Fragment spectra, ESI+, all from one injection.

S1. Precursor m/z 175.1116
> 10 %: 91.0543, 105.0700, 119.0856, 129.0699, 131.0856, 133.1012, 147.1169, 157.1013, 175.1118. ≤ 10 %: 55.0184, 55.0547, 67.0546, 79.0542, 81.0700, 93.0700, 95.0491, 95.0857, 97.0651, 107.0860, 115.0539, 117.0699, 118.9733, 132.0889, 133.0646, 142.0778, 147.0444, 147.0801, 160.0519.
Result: Ion formula C12H15O+; adduct and structure open. (p = 1.00). It comes off at 262 s.

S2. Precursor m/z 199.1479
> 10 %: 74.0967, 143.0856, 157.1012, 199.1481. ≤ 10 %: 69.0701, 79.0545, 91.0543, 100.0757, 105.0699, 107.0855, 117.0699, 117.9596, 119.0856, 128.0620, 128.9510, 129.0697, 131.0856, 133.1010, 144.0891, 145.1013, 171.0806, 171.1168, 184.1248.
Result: Ion formula C15H19+; adduct and structure open. (p = 1.00). It comes off at 258 s.

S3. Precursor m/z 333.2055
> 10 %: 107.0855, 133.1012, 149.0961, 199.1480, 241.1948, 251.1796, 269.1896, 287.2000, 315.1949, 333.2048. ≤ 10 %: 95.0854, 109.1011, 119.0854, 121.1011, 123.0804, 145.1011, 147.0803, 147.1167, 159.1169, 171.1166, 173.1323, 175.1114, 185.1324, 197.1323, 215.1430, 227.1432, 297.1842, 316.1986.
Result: Ion C20H29O4+, likely [M+H]+ of C20H28O4; structure open. (p = 0.94). It comes off at 266 s.

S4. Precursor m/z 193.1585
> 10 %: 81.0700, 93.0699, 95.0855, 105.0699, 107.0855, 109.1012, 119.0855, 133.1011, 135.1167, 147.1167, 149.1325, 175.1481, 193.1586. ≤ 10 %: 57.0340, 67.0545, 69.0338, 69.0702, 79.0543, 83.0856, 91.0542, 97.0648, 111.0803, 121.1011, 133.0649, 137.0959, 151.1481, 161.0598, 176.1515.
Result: Ion formula C13H21O+; adduct and structure open. (p = 1.00). It comes off at 267 s.

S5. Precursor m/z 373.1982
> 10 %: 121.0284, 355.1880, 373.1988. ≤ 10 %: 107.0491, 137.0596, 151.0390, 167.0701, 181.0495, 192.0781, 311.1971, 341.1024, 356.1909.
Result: Ion C20H30NaO5+, likely [M+Na]+ of C20H30O5; structure open. (p = 0.95). It comes off at 260 s.

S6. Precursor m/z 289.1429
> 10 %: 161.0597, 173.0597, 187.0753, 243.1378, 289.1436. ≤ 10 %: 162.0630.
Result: Ion formula C17H21O4+; adduct and structure open. Class: Prenol lipids. (p = 1.00). It comes off at 262 s.

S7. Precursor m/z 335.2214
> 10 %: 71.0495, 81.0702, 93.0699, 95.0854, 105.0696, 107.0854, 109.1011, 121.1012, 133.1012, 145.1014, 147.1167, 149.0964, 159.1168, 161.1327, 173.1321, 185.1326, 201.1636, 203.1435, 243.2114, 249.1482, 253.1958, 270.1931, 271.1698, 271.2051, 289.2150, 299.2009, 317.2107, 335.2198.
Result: Ion C20H31O4+, likely [M+H]+ of C20H30O4; structure open. (p = 0.91). It comes off at 262 s.
Structure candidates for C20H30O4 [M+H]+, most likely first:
C=CC1(C)CC(O)C2(CCC3C(C)(C(=O)O)CCCC3(C)C2=O)C1 0.11
CC1(C(=O)O)CCCC2(C)C3CCC4CC3(CCC12)CC4C(=O)O 0.10
Agathic acid, C=C1CCC2C(C)(C(=O)O)CCCC2(C)C1CCC(C)=CC(=O)O 0.05
CC12CCC3C4(C)CCCC(C)(C(=O)O)C4CCC3(C1)C(O)C2=O 0.04
CC1C(=O)C23CCC4C(C)(C(=O)O)CCCC4(C)C2(O)CCC1C3 0.04
something else 0.66

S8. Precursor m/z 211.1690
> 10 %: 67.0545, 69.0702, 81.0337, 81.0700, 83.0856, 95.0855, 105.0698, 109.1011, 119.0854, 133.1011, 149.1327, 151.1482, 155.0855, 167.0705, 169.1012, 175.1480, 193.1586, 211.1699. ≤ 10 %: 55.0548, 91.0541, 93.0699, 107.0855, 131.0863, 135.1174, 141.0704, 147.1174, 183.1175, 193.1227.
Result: Ion formula C13H23O2+; adduct and structure open. (p = 0.99). It comes off at 267 s.

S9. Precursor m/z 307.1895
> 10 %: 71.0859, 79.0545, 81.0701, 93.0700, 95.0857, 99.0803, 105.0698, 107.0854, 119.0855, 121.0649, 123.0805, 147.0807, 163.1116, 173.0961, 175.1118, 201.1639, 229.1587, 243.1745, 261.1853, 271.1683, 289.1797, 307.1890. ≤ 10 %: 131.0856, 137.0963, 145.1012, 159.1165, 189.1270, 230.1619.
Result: Ion formula C18H27O4+; adduct and structure open. (p = 1.00). It comes off at 263 s.

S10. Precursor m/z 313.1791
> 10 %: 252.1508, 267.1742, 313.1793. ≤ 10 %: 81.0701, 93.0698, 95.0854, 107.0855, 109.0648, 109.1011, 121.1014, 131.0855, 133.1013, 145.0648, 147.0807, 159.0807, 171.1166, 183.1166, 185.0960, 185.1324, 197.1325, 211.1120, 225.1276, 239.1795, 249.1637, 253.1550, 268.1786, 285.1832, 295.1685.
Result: Ion formula C20H25O3+; adduct and structure open. (p = 1.00). It comes off at 261 s.

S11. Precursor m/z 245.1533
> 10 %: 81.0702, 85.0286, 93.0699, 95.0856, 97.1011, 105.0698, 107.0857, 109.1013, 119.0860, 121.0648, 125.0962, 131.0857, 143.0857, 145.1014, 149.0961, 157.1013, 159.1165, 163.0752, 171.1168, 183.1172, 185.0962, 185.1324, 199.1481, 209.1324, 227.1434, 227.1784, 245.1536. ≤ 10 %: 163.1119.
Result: Ion formula C16H21O2+; adduct and structure open. (p = 1.00). It comes off at 253 s.

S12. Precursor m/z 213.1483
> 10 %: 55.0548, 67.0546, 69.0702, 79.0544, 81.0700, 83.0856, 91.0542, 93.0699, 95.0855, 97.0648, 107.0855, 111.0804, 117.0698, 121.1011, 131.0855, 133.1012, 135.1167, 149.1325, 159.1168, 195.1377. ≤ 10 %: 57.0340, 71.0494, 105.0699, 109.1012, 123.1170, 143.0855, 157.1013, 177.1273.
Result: Ion formula C12H21O3+; adduct and structure open. (p = 1.00). It comes off at 266 s.

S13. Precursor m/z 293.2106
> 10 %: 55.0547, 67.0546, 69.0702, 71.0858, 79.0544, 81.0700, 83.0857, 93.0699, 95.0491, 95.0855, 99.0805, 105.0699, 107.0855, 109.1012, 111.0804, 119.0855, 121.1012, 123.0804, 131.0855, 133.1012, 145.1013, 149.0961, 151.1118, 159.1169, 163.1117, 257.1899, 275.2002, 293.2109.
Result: Ion formula C18H29O3+; adduct and structure open. (p = 1.00). It comes off at 261 s.

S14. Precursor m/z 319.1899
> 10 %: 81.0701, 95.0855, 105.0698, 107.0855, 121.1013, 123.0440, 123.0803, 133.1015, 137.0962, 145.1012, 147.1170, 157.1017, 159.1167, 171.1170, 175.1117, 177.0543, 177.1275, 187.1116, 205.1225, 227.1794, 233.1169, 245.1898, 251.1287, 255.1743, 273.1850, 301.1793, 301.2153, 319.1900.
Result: Ion C19H27O4+, likely [M+H]+ of C19H26O4; structure open. (p = 0.71). It comes off at 267 s.

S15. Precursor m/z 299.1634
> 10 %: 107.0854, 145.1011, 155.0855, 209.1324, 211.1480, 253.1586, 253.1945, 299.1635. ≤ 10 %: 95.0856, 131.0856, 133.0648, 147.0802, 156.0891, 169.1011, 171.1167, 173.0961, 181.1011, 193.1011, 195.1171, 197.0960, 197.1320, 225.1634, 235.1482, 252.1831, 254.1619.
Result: Ion formula C19H23O3+; adduct and structure open. (p = 1.00). It comes off at 267 s.

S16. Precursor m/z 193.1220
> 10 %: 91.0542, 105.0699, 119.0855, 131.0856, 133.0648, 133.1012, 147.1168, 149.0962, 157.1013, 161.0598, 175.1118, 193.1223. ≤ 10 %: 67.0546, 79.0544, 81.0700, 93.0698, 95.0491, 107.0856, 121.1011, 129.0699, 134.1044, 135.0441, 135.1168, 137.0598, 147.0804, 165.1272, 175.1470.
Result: Ion formula C12H17O2+; adduct and structure open. (p = 1.00). It comes off at 261 s.

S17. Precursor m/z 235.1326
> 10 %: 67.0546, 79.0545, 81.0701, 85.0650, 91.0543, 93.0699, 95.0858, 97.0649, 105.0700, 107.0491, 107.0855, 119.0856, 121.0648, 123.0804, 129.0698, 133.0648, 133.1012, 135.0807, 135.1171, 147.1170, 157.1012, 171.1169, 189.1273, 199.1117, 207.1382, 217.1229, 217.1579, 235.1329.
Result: Ion formula C14H19O3+; adduct and structure open. (p = 1.00). It comes off at 268 s.

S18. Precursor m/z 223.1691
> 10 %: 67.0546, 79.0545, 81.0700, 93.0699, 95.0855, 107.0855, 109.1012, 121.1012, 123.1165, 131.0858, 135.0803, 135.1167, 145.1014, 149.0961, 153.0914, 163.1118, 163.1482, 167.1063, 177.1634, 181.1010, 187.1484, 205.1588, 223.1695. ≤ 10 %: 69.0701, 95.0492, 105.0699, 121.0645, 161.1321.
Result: Ion formula C14H23O2+; adduct and structure open. (p = 1.00). It comes off at 258 s.

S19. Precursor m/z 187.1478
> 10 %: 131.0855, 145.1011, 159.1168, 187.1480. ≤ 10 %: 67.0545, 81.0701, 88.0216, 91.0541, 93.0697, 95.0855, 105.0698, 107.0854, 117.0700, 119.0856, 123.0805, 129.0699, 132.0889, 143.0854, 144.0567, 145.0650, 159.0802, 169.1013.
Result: Ion formula C14H19+; adduct and structure open. (p = 0.99). It comes off at 258 s.

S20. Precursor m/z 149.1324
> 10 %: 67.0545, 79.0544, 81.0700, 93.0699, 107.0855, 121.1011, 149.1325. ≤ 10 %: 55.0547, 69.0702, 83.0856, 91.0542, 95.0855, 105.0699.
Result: Ion formula C11H17+; adduct and structure open. (p = 1.00). It comes off at 264 s.

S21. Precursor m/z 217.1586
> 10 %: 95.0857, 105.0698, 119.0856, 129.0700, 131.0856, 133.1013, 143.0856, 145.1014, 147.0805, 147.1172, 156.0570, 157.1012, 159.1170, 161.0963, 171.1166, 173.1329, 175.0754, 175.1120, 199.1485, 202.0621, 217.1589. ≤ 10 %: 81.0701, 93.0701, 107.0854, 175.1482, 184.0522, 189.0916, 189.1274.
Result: Ion formula C15H21O+; adduct and structure open. (p = 1.00). It comes off at 255 s.

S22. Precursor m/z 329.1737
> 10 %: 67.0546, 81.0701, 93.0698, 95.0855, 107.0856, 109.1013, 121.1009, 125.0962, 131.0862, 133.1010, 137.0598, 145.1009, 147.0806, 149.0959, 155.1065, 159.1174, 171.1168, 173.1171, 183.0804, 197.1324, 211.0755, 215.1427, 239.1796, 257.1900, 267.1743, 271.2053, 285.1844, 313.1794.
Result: Ion formula C20H25O4+; adduct and structure open. This ion alone may not settle the call. (p = 0.94). It comes off at 268 s.

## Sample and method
MS platform: Q Exactive
Preparation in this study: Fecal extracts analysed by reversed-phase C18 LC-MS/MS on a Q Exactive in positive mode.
Run type: medium control
Data set: ONR Primary - Rat - fecal
Repository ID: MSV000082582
